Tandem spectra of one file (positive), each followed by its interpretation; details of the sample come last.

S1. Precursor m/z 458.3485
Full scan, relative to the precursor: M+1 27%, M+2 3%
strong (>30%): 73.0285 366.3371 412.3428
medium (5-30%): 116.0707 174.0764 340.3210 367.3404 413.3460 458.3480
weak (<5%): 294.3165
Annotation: Best ion formula, uncertain: C25H48NO6+. Estimated probability 0.51. Eluted at 8.4 min. Collision energy 35.
Assigned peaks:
- 73.0285: C3H5O2+
- 116.0707: C5H10NO2+
- 174.0764: C7H12NO4+
- 294.3165: C20H40N+
- 340.3210: C21H42NO2+
- 366.3371: C23H44NO2+
- 412.3428: C24H46NO4+
- 458.3480: C25H48NO6+ (precursor)
Chance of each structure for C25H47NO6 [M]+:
- tris(1-carboxyethyl)-hexadecylazanium, CCCCCCCCCCCCCCCC[N+](C(C)C(=O)[O-])(C(C)C(=O)O)C(C)C(=O)O (0.24)
- other (0.76)

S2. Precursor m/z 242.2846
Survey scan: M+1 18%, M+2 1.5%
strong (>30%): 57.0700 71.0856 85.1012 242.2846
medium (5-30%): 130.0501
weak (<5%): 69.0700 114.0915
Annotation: The ion is C16H36N+. Estimated probability 1.00. Eluted at 8.5 min. Collision energy 35.
Assigned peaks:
- 57.0700: C4H9+
- 69.0700: C5H9+
- 71.0856: C5H11+
- 85.1012: C6H13+
- 242.2846: C16H36N+ (precursor)

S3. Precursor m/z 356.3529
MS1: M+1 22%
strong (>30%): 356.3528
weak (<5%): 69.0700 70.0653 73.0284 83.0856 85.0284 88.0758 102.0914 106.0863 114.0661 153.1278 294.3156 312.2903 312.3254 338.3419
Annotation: The ion is C22H46NO2+. Estimated probability 1.00. Eluted at 8.5 min. Collision energy 35.
Assigned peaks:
- 69.0700: C5H9+
- 70.0653: C4H8N+
- 73.0284: C3H5O2+
- 83.0856: C6H11+
- 85.0284: C4H5O2+
- 88.0758: C4H10NO+
- 102.0914: C5H12NO+
- 106.0863: C4H12NO2+
- 153.1278: C10H17O+
- 294.3156: C20H40N+
- 312.2903: C19H38NO2+
- 312.3254: C20H42NO+
- 338.3419: C22H44NO+
- 356.3528: C22H46NO2+ (precursor)

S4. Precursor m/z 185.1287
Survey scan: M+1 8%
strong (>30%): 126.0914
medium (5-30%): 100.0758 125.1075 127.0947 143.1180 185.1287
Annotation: The ion is C9H17N2O2+. Estimated probability 1.00. Eluted at 8.5 min. Collision energy 35.
Assigned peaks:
- 100.0758: C5H10NO+
- 125.1075: C7H13N2+
- 126.0914: C7H12NO+
- 143.1180: C7H15N2O+
- 185.1287: C9H17N2O2+ (precursor)

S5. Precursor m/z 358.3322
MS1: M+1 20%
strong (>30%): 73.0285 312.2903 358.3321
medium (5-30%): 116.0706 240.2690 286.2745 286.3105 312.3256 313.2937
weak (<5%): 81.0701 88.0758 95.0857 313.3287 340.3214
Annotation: The ion is C21H44NO3+. Estimated probability 0.98. Eluted at 8.5 min. Collision energy 35.
Assigned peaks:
- 73.0285: C3H5O2+
- 81.0701: C6H9+
- 88.0758: C4H10NO+
- 95.0857: C7H11+
- 116.0706: C5H10NO2+
- 240.2690: C16H34N+
- 286.2745: C17H36NO2+
- 286.3105: C18H40NO+
- 312.2903: C19H38NO2+
- 312.3256: C20H42NO+
- 340.3214: C21H42NO2+
- 358.3321: C21H44NO3+ (precursor)

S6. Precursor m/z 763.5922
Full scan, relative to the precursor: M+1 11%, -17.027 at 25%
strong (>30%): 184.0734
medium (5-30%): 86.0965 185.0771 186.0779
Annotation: No annotation. Eluted at 8.6 min. Collision energy 35.

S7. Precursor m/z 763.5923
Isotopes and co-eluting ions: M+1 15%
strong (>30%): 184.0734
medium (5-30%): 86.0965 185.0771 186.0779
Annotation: No confident match or formula. Eluted at 8.6 min. Collision energy 35.

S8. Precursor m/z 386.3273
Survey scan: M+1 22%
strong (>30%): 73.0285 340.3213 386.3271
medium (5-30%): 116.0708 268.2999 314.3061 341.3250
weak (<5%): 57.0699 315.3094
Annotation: Best ion formula, uncertain: C22H44NO4+. Likely class: Carboxylic acids and derivatives. Estimated probability 0.86. Eluted at 8.6 min. Collision energy 35.
Assigned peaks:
- 57.0699: C4H9+
- 73.0285: C3H5O2+
- 116.0708: C5H10NO2+
- 268.2999: C18H38N+
- 314.3061: C19H40NO2+
- 340.3213: C21H42NO2+
- 386.3271: C22H44NO4+ (precursor)

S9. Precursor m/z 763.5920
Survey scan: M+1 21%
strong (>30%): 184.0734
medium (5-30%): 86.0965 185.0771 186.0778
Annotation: Unknown. Eluted at 8.7 min. Collision energy 35.

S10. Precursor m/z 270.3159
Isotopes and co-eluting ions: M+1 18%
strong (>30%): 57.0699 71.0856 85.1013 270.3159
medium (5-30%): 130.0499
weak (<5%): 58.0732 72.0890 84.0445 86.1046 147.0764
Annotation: The ion is C18H40N+. Estimated probability 1.00. Eluted at 8.7 min. Collision energy 35.
Assigned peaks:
- 57.0699: C4H9+
- 71.0856: C5H11+
- 85.1013: C6H13+
- 270.3159: C18H40N+ (precursor)

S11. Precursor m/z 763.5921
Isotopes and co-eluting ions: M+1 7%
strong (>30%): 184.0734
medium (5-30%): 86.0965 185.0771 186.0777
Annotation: Not annotated. Eluted at 8.7 min. Collision energy 35.

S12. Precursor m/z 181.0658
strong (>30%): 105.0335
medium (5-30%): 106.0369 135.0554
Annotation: No confident match or formula. Eluted at 8.8 min. Collision energy 35.

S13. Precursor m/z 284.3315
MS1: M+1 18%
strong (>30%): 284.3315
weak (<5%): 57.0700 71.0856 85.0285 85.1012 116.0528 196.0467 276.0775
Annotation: The ion is C19H42N+. Estimated probability 1.00. Eluted at 8.8 min. Collision energy 35.
Assigned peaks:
- 57.0700: C4H9+
- 71.0856: C5H11+
- 85.1012: C6H13+
- 284.3315: C19H42N+ (precursor)

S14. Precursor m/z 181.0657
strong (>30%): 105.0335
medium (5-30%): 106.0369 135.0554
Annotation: Unknown. Eluted at 8.9 min. Collision energy 35.

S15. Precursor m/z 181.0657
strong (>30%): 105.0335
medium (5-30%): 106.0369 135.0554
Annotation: No confident match or formula. Eluted at 8.9 min. Collision energy 35.

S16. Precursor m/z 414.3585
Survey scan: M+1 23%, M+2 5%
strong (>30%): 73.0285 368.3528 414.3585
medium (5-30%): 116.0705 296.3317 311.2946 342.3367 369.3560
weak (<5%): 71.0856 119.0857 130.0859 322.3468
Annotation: The ion is C24H48NO4+. Estimated probability 0.98. Eluted at 8.9 min. Collision energy 35.
Assigned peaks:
- 71.0856: C5H11+
- 73.0285: C3H5O2+
- 116.0705: C5H10NO2+
- 119.0857: C9H11+
- 130.0859: C6H12NO2+
- 296.3317: C20H42N+
- 311.2946: C20H39O2+
- 322.3468: C22H44N+
- 342.3367: C21H44NO2+
- 368.3528: C23H46NO2+
- 414.3585: C24H48NO4+ (precursor)

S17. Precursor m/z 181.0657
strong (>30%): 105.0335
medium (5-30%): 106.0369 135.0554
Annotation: Unassigned. Eluted at 8.9 min. Collision energy 35.

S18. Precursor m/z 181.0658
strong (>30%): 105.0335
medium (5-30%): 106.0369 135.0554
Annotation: No annotation. Eluted at 9.0 min. Collision energy 35.

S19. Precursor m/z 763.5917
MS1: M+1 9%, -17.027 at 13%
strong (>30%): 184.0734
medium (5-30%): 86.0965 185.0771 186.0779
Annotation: No annotation. Eluted at 9.0 min. Collision energy 35.

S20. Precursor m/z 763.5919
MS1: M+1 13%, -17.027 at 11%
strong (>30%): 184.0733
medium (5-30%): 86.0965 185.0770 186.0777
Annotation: No annotation. Eluted at 9.1 min. Collision energy 35.

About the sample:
Acquired on: Thermo Orbitrap Exploris 480
Preparation in this study: Urine mixed 1:1 with acetonitrile, centrifuged, vacuum-dried, redissolved in 2% acetonitrile. Reversed-phase UPLC HSS C18 with Thermo Orbitrap Exploris 480.
Run type: pooled QC
Run details: sample source: Solvent Mixture; chromatography: Reversed phase; ACQUITY UPLC HSS C18 (100 x 2.1mm,1.8um)
Title: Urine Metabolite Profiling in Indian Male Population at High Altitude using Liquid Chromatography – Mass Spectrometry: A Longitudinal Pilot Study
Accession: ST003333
